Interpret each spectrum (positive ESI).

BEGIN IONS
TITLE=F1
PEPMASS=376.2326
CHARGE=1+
81.0701 316 C6H9+
105.0702 379 C8H9+
109.1013 317 C8H13+
119.0857 251 C9H11+
121.1013 662 C9H13+
161.1327 999 C12H17+
179.1432 293 C12H19O+ (C6H15NO6 lost)
233.1427 246
239.1646 501 C14H23O3+ (C4H11NO4 lost)
313.1313 409
END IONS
Likely formula C18H30O7 ([M+NH4]+, ion C18H34NO7+). Estimated probability 0.99. Observed at 291 s.

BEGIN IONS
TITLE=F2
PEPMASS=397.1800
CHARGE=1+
73.0287 225 C3H5O2+
89.0599 340 C4H9O2+
133.0861 127
135.1173 162 C10H15+
177.1268 124 C12H17O+
195.1387 120 C12H19O2+
217.1206 175 C12H18NaO2+ (C6H12O6 lost)
277.1408 495 C14H22NaO4+ (C4H8O4 lost)
337.1621 586 C16H26NaO6+ (C2H4O2 lost)
397.1831 999 C18H30NaO8+ (precursor)
END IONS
Likely formula C18H30O8 ([M+Na]+, ion C18H30NaO8+). Class: Carboxylic acids and derivatives. Estimated probability 0.99. Observed at 283 s.

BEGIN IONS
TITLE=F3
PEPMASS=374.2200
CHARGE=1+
89.0599 190 C4H9O2+
93.0700 170 C7H9+
105.0701 172 C8H9+
107.0861 163 C8H11+
133.1015 206
135.1168 216 C10H15+
177.1273 511 C12H17O+ (C6H15NO6 lost)
225.1856 164 C14H25O2+ (C4H7NO5 lost)
237.1489 999 C14H21O3+ (C4H11NO4 lost)
241.0689 334
END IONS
Likely formula C18H28O7 ([M+NH4]+, ion C18H32NO7+). Estimated probability 0.98. Observed at 294 s.

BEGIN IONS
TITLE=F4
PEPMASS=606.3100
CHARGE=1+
79.0545 349 C6H7+
81.0338 371 C5H5O+
89.0599 535 C4H9O2+
91.0543 335 C7H7+
105.0700 353 C8H9+
131.0857 355 C10H11+
143.0857 350 C11H11+
171.1170 999 C13H15+
211.1483 433 C16H19+
229.1593 940 C16H21O+
END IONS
Likely formula C28H44O13 ([M+NH4]+, ion C28H48NO13+). Estimated probability 0.97. Observed at 305 s.

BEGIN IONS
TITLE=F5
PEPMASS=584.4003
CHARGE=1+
73.0287 80 C3H5O2+
79.0546 82 C6H7+
81.0336 69 C5H5O+
81.0700 106 C6H9+
83.0494 69 C5H7O+
87.0442 101 C4H7O2+
89.0598 318 C4H9O2+
95.0856 87 C7H11+
133.0861 158
241.1801 999 C14H25O3+
END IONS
Likely formula C28H54O11 ([M+NH4]+, ion C28H58NO11+). Estimated probability 0.94. Observed at 302 s.

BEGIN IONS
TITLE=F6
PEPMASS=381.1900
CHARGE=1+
89.0598 151 C4H9O2+
93.0700 117 C7H9+
95.0856 110 C7H11+
105.0701 107 C8H9+
119.0857 123 C9H11+
135.1168 97 C10H15+
161.1327 149 C12H17+
261.1451 229 C14H22NaO3+ (C4H8O4 lost)
321.1678 590 C16H26NaO5+ (C2H4O2 lost)
381.1892 999 C18H30NaO7+ (precursor)
END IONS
Likely formula C18H30O7 ([M+Na]+, ion C18H30NaO7+). Estimated probability 0.96. Observed at 279 s.

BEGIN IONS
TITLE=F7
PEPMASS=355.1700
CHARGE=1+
67.0546 53 C5H7+
79.0544 85 C6H7+
93.0700 224 C7H9+
95.0855 52 C7H11+
107.0854 87 C8H11+
125.0211 133 C4H6NaO3+
135.1172 199 C10H15+
235.1314 104 C12H20NaO3+ (C4H8O4 lost)
295.1517 252 C14H24NaO5+ (C2H4O2 lost)
355.1731 999 C16H28NaO7+ (precursor)
END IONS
Likely formula C16H28O7 ([M+Na]+, ion C16H28NaO7+). Estimated probability 0.98. Observed at 293 s.

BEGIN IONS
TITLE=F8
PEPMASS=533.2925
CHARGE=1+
171.1381 6 C10H19O2+
275.1105 15 C10H20NaO7+
331.1736 6
349.1843 10
363.1636 24
389.1800 12 C16H30NaO9+ (C8H16O2 lost)
407.1891 60
475.2885 162
476.2950 13
533.2940 999 C24H46NaO11+ (precursor)
END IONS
Likely formula C24H46O11 ([M+Na]+, ion C24H46NaO11+). Estimated probability 0.98. Observed at 320 s.
Ranked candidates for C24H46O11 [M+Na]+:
0.42 CCCCCCCC(=O)OCCOCCOCCOCCOCCOCCOCCOCC(=O)O
0.28 CCCCC(CC)C(=O)OCCOCCOCCOCCOCCOCCOCCOCC(=O)O
0.30 none of these

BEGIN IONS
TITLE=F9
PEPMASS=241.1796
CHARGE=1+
69.0703 113 C5H9+ (C9H16O3 lost)
71.0495 230 C4H7O+ (C10H18O2 lost)
79.0544 96 C6H7+ (C8H18O3 lost)
81.0702 309 C6H9+ (C8H16O3 lost)
93.0700 128 C7H9+ (C7H16O3 lost)
95.0857 289 C7H11+ (C7H14O3 lost)
99.0807 175 C6H11O+ (C8H14O2 lost)
109.1014 99 C8H13+ (C6H12O3 lost)
121.1012 164 C9H13+ (C5H12O3 lost)
241.1801 999 C14H25O3+ (precursor)
END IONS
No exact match. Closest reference: 12-Hydroxy lauric acid, O=C(O)CCCCCCCCCCCO ([M+H-H2O]+ 199.1693), shifted by +42.0106 (+C2H2O). That gives C14H25O3+. The formula is firmer than the structure. Observed at 288 s.

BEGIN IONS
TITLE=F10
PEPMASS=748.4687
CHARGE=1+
57.0704 37
81.0337 21
87.0442 55 C4H7O2+
89.0599 119 C4H9O2+
103.0391 150 C4H7O3+
131.0706 16
133.0861 67
147.0654 16
171.1382 999 C10H19O2+
172.1416 42
END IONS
Likely formula C34H66O16 ([M+NH4]+, ion C34H70NO16+). Class: Carboxylic acids and derivatives. Estimated probability 0.99. Observed at 323 s.
Ranked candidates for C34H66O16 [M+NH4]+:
0.46 CCCCCCCC(=O)OCCOCCOCCOCCOCCOCCOCCOCCOCCOCCOCCOCCOCC(=O)O
0.54 none of these

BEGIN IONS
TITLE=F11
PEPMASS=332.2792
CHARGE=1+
57.0704 87 C4H9+
71.0859 57 C5H11+
74.0604 47 C3H8NO+
88.0758 37 C4H10NO+
100.0757 48 C5H10NO+
118.0864 731 C5H12NO2+
146.0814 95 C6H12NO3+ (C12H26O lost)
164.0921 294 C6H14NO4+ (C12H24 lost)
288.2537 41 C16H34NO3+ (C2H4O lost)
332.2798 999 C18H38NO4+ (precursor)
END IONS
Ion formula C18H38NO4+; adduct and structure open. Class: Carboxylic acids and derivatives. Estimated probability 0.99. Observed at 295 s.

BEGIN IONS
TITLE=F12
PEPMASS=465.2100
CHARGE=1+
67.0546 123 C5H7+
81.0703 179 C6H9+
89.0598 233 C4H9O2+
91.0545 132 C7H7+
95.0858 143 C7H11+
145.1013 154 C11H13+
147.1169 143 C11H15+
345.1683 356
405.1886 771 C20H30NaO7+ (C2H4O2 lost)
465.2103 999 C22H34NaO9+ (precursor)
END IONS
Likely formula C22H34O9 ([M+Na]+, ion C22H34NaO9+). Estimated probability 0.94. Observed at 297 s.

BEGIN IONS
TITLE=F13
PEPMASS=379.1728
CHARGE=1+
81.0700 59 C6H9+
89.0597 63 C4H9O2+
93.0699 79 C7H9+
95.0494 45 C6H7O+
119.0858 89 C9H11+
143.1068 110 C8H15O2+
259.1302 117 C14H20NaO3+ (C4H8O4 lost)
319.1522 586 C16H24NaO5+ (C2H4O2 lost)
320.1551 54
379.1730 999 C18H28NaO7+ (precursor)
END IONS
Likely formula C18H28O7 ([M+Na]+, ion C18H28NaO7+). Estimated probability 0.96. Observed at 281 s.

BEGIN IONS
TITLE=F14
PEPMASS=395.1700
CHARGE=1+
87.0443 49 C4H7O2+
91.0544 141 C7H7+
93.0699 104 C7H9+
95.0854 56 C7H11+
105.0701 170 C8H9+
133.1012 247
175.1121 55 C12H15O+
275.1246 166 C14H20NaO4+ (C4H8O4 lost)
335.1469 430 C16H24NaO6+ (C2H4O2 lost)
395.1669 999 C18H28NaO8+ (precursor)
END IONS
Likely formula C18H28O8 ([M+Na]+, ion C18H28NaO8+). Estimated probability 0.95. Observed at 299 s.
Ranked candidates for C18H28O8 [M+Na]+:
0.18 [2,4,5-tris(acetyloxymethyl)cyclohexyl]methyl acetate, CC(=O)OCC1CC(COC(C)=O)C(COC(C)=O)CC1COC(C)=O
0.03 CC(=O)OC(C)CC(CC(CC1CCCC(=O)O1)OC(C)=O)OC(C)=O (in silico)
0.79 none of these

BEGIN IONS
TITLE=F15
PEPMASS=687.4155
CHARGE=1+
57.0704 37
79.0545 33
81.0338 41 C5H5O+
83.0493 24
87.0443 46 C4H7O2+
89.0599 121 C4H9O2+
103.0391 113 C4H7O3+
133.0862 64
171.1383 999 C10H19O2+
172.1416 48
END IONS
Ion formula C32H63O15+; adduct and structure open. Class: Carboxylic acids and derivatives. Estimated probability 0.96. Observed at 323 s.

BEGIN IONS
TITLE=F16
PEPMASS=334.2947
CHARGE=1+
58.0657 46 C3H8N+
74.0603 34 C3H8NO+
86.0602 54 C4H8NO+
88.0759 96 C4H10NO+
104.0707 37 C4H10NO2+
132.1022 39 C6H14NO2+
166.1077 42 C6H16NO4+ (C12H24 lost)
242.2481 318 C15H32NO+ (C3H8O3 lost)
286.2740 114 C17H36NO2+ (CH4O2 lost)
334.2955 999 C18H40NO4+ (precursor)
END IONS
Likely formula C18H39NO4 ([M+H]+, ion C18H40NO4+). Class: Organonitrogen compounds. Estimated probability 0.94. Observed at 307 s.
Ranked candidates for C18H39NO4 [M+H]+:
0.12 CCCCCCCCCCCC[N+]([O-])(CCO)CCOCCO (in silico)
0.11 3-[2,3-dihydroxypropyl(dodecyl)amino]propane-1,2-diol, CCCCCCCCCCCCN(CC(O)CO)CC(O)CO
0.77 none of these

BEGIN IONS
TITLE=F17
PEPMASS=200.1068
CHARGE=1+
67.0545 48 C5H7+ (C8H7NO lost)
73.0286 42
74.0967 49
106.0653 70 C7H8N+ (C6H6O lost)
108.0442 83 C6H6NO+ (C7H8 lost)
109.0524 216 C6H7NO+•
109.1013 39
134.9968 33
143.0858 43 C11H11+ (C2H3NO lost)
200.1072 999 C13H14NO+ (precursor)
END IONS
Likely formula C13H13NO ([M+H]+, ion C13H14NO+). Estimated probability 0.99. Observed at 296 s.

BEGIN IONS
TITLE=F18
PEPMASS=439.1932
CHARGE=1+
93.0700 101 C7H9+
119.0856 94 C9H11+
131.0857 104 C10H11+
133.1013 98
159.1172 494 C12H15+
177.1277 270 C12H17O+
259.1311 124 C14H20NaO3+ (C6H12O6 lost)
319.1516 333 C16H24NaO5+ (C4H8O4 lost)
379.1733 693 C18H28NaO7+ (C2H4O2 lost)
439.1942 999 C20H32NaO9+ (precursor)
END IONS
Likely formula C20H32O9 ([M+Na]+, ion C20H32NaO9+). Class: Carboxylic acids and derivatives. Estimated probability 0.97. Observed at 304 s.

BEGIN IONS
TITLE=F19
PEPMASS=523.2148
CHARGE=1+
79.0546 203 C6H7+
89.0599 307 C4H9O2+
117.0701 817 C9H9+
131.0857 216 C10H11+
143.0858 328 C11H11+
145.1017 227 C11H13+
201.1276 242 C14H17O+
403.1740 301
463.1943 783 C22H32NaO9+ (C2H4O2 lost)
523.2153 999 C24H36NaO11+ (precursor)
END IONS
Likely formula C24H36O11 ([M+Na]+, ion C24H36NaO11+). Estimated probability 0.95. Observed at 284 s.

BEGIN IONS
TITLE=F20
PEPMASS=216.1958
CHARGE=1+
57.0704 21
62.0605 24
71.0859 19
86.0602 19
87.0442 98 C4H7O2+ (C8H19N lost)
156.1749 147 C10H22N+ (C2H4O2 lost)
174.1854 999 C10H24NO+ (C2H2O lost)
175.1888 46
198.1853 108 C12H24NO+ (H2O lost)
216.1962 211 C12H26NO2+ (precursor)
END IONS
Ion formula C12H26NO2+; adduct and structure open. Class: Carboxylic acids and derivatives. Estimated probability 1.00. Observed at 284 s.

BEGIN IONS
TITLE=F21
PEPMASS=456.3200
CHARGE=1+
73.0287 246 C3H5O2+
79.0546 168 C6H7+
81.0702 240 C6H9+
87.0444 174 C4H7O2+
89.0600 345 C4H9O2+
93.0701 164 C7H9+
105.0702 180 C8H9+
119.0858 188 C9H11+
133.0862 166
157.1226 999 C9H17O2+
END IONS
Likely formula C21H42O9 ([M+NH4]+, ion C21H46NO9+). Estimated probability 0.98. Observed at 292 s.
Ranked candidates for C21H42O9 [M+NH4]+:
0.11 CCCCCCC(=O)OCCOCCOCCOCCOCCOCCOCCO
0.89 none of these

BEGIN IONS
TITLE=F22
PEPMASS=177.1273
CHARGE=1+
91.0543 581 C7H7+ (C5H10O lost)
93.0700 493 C7H9+ (C5H8O lost)
95.0492 330 C6H7O+ (C6H10 lost)
107.0856 344 C8H11+ (C4H6O lost)
117.0699 413 C9H9+ (C3H8O lost)
119.0856 963 C9H11+ (C3H6O lost)
131.0857 501 C10H11+ (C2H6O lost)
135.1170 385 C10H15+ (C2H2O lost)
159.1170 649 C12H15+ (H2O lost)
177.1275 999 C12H17O+ (precursor)
END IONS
Ion formula C12H17O+; adduct and structure open. Estimated probability 1.00. Observed at 289 s.

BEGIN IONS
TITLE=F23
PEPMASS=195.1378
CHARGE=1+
57.0704 779 C4H9+ (C8H10O2 lost)
93.0701 335 C7H9+ (C5H10O2 lost)
95.0856 444 C7H11+ (C5H8O2 lost)
109.1013 999 C8H13+ (C4H6O2 lost)
111.0806 589 C7H11O+ (C5H8O lost)
125.0963 337 C8H13O+ (C4H6O lost)
139.0756 291 C8H11O2+ (C4H8 lost)
149.1327 632 C11H17+ (CH2O2 lost)
167.1432 446 C11H19O+ (CO lost)
195.1382 278 C12H19O2+ (precursor)
END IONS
Ion formula C12H19O2+; adduct and structure open. Estimated probability 1.00. Observed at 287 s.

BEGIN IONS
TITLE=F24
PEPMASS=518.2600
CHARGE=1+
81.0701 302 C6H9+
89.0598 708 C4H9O2+
95.0493 542 C6H7O+
117.0700 695 C9H9+
131.0856 270 C10H11+
133.0861 300
143.0856 699 C11H11+
159.1172 255 C12H15+
183.1175 286 C14H15+
201.1276 999 C14H17O+
END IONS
Likely formula C24H36O11 ([M+NH4]+, ion C24H40NO11+). Estimated probability 0.93. Observed at 285 s.

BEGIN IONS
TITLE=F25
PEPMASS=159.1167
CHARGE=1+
55.9349 76
91.0544 44 C7H7+ (C5H8 lost)
105.0700 84 C8H9+ (C4H6 lost)
117.0700 196 C9H9+ (C3H6 lost)
117.9596 54
128.9507 63
131.0857 481 C10H11+ (C2H4 lost)
144.0936 94 C11H12+•
146.9614 45
159.1171 999 C12H15+ (precursor)
END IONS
Ion formula C12H15+; adduct and structure open. Estimated probability 1.00. Observed at 292 s.
Ranked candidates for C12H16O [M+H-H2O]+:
0.09 4,6-dimethyl-1,2,3,4-tetrahydronaphthalen-1-ol, Cc1ccc2c(c1)C(C)CCC2O
0.09 1,6-dimethyl-3,4-dihydro-2H-naphthalen-1-ol, Cc1ccc2c(c1)CCCC2(C)O
0.05 4,5-dimethyl-1,2,3,4-tetrahydronaphthalen-1-ol, Cc1cccc2c1C(C)CCC2O
0.03 2,2,5-trimethyl-1,3-dihydroinden-1-ol, Cc1ccc2c(c1)CC(C)(C)C2O
0.74 none of these

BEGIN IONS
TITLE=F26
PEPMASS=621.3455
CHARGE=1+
79.0545 20 C6H7+
81.0338 28 C5H5O+
89.0599 72 C4H9O2+
133.0861 33
275.1095 40 C10H20NaO7+
305.1567 25 C12H26NaO7+
319.1363 38 C12H24NaO8+
363.1638 22
563.3416 118
621.3472 999 C28H54NaO13+ (precursor)
END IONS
Likely formula C28H54O13 ([M+Na]+, ion C28H54NaO13+). Estimated probability 0.97. Observed at 321 s.
Ranked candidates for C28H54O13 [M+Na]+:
0.28 CCCCCCCC(=O)OCCOCCOCCOCCOCCOCCOCCOCCOCCOCC(=O)O
0.18 CCCCC(CC)C(=O)OCCOCCOCCOCCOCCOCCOCCOCCOCCOCC(=O)O
0.54 none of these

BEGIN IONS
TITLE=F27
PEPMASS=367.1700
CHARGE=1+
89.0599 126 C4H9O2+
105.0698 152 C8H9+
107.0856 217 C8H11+
147.1170 277 C11H15+
155.1432 245 C10H19O+
165.1276 182 C11H17O+
225.1494 119 C13H21O3+ (C4H7NaO4 lost)
247.1305 356 C13H20NaO3+ (C4H8O4 lost)
307.1515 999 C15H24NaO5+ (C2H4O2 lost)
367.1735 764 C17H28NaO7+ (precursor)
END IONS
Likely formula C17H28O7 ([M+Na]+, ion C17H28NaO7+). Class: Carboxylic acids and derivatives. Estimated probability 0.93. Observed at 281 s.

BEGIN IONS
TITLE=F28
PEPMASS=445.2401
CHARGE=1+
171.1382 7
261.1311 29 C10H22NaO6+ (C10H16O3 lost)
275.1100 56 C10H20NaO7+ (C10H18O2 lost)
301.1258 10
319.1364 317 C12H24NaO8+ (C8H14O lost)
320.1402 17
387.2354 102 C18H36NaO7+ (C2H2O2 lost)
388.2395 9
445.2411 999 C20H38NaO9+ (precursor)
END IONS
Likely formula C20H38O9 ([M+Na]+, ion C20H38NaO9+). Estimated probability 0.99. Observed at 316 s.
Ranked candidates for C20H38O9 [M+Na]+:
0.45 CCCCCCCC(=O)OCCOCCOCCOCCOCCOCC(=O)O
0.26 CCCCC(CC)C(=O)OCCOCCOCCOCCOCCOCC(=O)O
0.29 none of these

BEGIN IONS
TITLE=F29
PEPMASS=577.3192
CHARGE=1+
89.0601 28 C4H9O2+
133.0857 13
171.1380 11 C10H19O2+
275.1096 29 C10H20NaO7+
319.1368 19 C12H24NaO8+
407.1885 14 C16H32NaO10+ (C10H18O2 lost)
451.2145 27 C18H36NaO11+ (C8H14O lost)
519.3147 116
520.3190 13
577.3208 999 C26H50NaO12+ (precursor)
END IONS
Likely formula C26H50O12 ([M+Na]+, ion C26H50NaO12+). Class: Carboxylic acids and derivatives. Estimated probability 0.98. Observed at 321 s.
Ranked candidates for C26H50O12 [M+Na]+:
0.34 CCCCCCCC(=O)OCCOCCOCCOCCOCCOCCOCCOCCOCC(=O)O
0.28 CCCCC(CC)C(=O)OCCOCCOCCOCCOCCOCCOCCOCCOCC(=O)O
0.38 none of these

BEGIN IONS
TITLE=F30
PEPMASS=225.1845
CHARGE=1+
55.0548 159 C4H7+ (C10H18O2 lost)
69.0703 167 C5H9+ (C9H16O2 lost)
73.0287 89 C3H5O2+ (C11H20 lost)
81.0702 202 C6H9+ (C8H16O2 lost)
83.0857 141 C6H11+ (C8H14O2 lost)
93.0701 100 C7H9+ (C7H16O2 lost)
95.0856 220 C7H11+ (C7H14O2 lost)
99.0441 135 C5H7O2+ (C9H18 lost)
121.1011 103 C9H13+ (C5H12O2 lost)
225.1850 999 C14H25O2+ (precursor)
END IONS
Ion formula C14H25O2+; adduct and structure open. Estimated probability 1.00. Observed at 291 s.

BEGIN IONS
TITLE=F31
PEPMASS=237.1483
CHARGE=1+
93.0700 284 C7H9+ (C7H12O3 lost)
105.0700 173 C8H9+ (C6H12O3 lost)
107.0856 229 C8H11+ (C6H10O3 lost)
119.0857 233 C9H11+ (C5H10O3 lost)
121.0649 169 C8H9O+ (C6H12O2 lost)
131.0858 229 C10H11+ (C4H10O3 lost)
135.1170 343 C10H15+ (C4H6O3 lost)
159.1172 241 C12H15+ (C2H6O3 lost)
177.1277 999 C12H17O+ (C2H4O2 lost)
237.1481 224 C14H21O3+ (precursor)
END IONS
Ion formula C14H21O3+; adduct and structure open. Estimated probability 1.00. Observed at 293 s.

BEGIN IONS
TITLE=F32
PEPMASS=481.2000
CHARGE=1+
79.0545 267 C6H7+
81.0701 438 C6H9+
83.0495 258 C5H7O+
87.0442 354 C4H7O2+
89.0599 999 C4H9O2+
93.0702 291 C7H9+
133.0861 458
225.1851 957 C14H25O2+
421.1837 468 C20H30NaO8+ (C2H4O2 lost)
481.2040 774 C22H34NaO10+ (precursor)
END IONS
Likely formula C22H34O10 ([M+Na]+, ion C22H34NaO10+). Estimated probability 0.94. Observed at 290 s.

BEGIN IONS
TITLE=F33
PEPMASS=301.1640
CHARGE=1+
55.0547 92 C4H7+
79.0545 634 C6H7+
81.0700 37
91.0544 34
93.0700 837 C7H9+
94.0731 37
95.0854 34
121.1013 999 C9H13+ (C6H12O6 lost)
122.1046 61
139.1119 36
END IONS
Likely formula C15H24O6 ([M+H]+, ion C15H25O6+). Estimated probability 0.90. Observed at 296 s.

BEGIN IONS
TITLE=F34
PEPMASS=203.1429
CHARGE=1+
91.0543 161 C7H7+ (C7H12O lost)
105.0700 190 C8H9+ (C6H10O lost)
117.0700 407 C9H9+ (C5H10O lost)
119.0856 191 C9H11+ (C5H8O lost)
133.1013 90
143.0858 184 C11H11+ (C3H8O lost)
145.1014 999 C11H13+ (C3H6O lost)
161.1327 135 C12H17+ (C2H2O lost)
185.1328 104 C14H17+ (H2O lost)
203.1435 310 C14H19O+ (precursor)
END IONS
Ion formula C14H19O+; adduct and structure open. Estimated probability 1.00. Observed at 307 s.

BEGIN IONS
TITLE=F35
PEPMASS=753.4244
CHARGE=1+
79.0545 386 C6H7+
81.0338 532 C5H5O+
83.0493 344 C5H7O+
87.0443 249 C4H7O2+
89.0599 575 C4H9O2+
91.0543 230 C7H7+
95.0493 405 C6H7O+
131.0858 268 C10H11+
133.0862 288
753.4257 999 C34H66NaO16+ (precursor)
END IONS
Likely formula C34H66O16 ([M+Na]+, ion C34H66NaO16+). Class: Carboxylic acids and derivatives. This ion alone may not settle the call. Estimated probability 0.92. Observed at 323 s.

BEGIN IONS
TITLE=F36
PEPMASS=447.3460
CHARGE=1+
73.0287 214 C3H5O2+
89.0599 492
91.0545 223 C7H7+
95.0493 235 C6H7O+
105.0701 210 C8H9+
107.0857 231 C8H11+
119.0856 365 C9H11+
131.0858 884 C10H11+
149.0963 999 C10H13O+
209.1176 471 C12H17O3+
END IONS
Ion formula C28H47O4+; adduct and structure open. Estimated probability 0.95. Observed at 285 s.

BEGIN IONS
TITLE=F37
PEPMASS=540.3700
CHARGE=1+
67.0546 69 C5H7+
73.0287 91 C3H5O2+
79.0545 70 C6H7+
81.0701 105 C6H9+
87.0444 88 C4H7O2+
89.0598 274 C4H9O2+
95.0856 103 C7H11+
131.0858 70 C10H11+
133.0861 173
241.1801 999 C14H25O3+
END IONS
Likely formula C26H50O10 ([M+NH4]+, ion C26H54NO10+). Estimated probability 0.95. Observed at 301 s.

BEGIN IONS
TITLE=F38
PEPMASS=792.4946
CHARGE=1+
57.0704 38
79.0545 17
81.0337 27
87.0442 54 C4H7O2+
89.0599 140 C4H9O2+
103.0391 134 C4H7O3+
133.0861 79
171.1382 999 C10H19O2+
172.1415 46
177.1124 19
END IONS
Likely formula C36H70O17 ([M+NH4]+, ion C36H74NO17+). Class: Carboxylic acids and derivatives. Estimated probability 0.95. Observed at 323 s.

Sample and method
Acquired on: Q Exactive
This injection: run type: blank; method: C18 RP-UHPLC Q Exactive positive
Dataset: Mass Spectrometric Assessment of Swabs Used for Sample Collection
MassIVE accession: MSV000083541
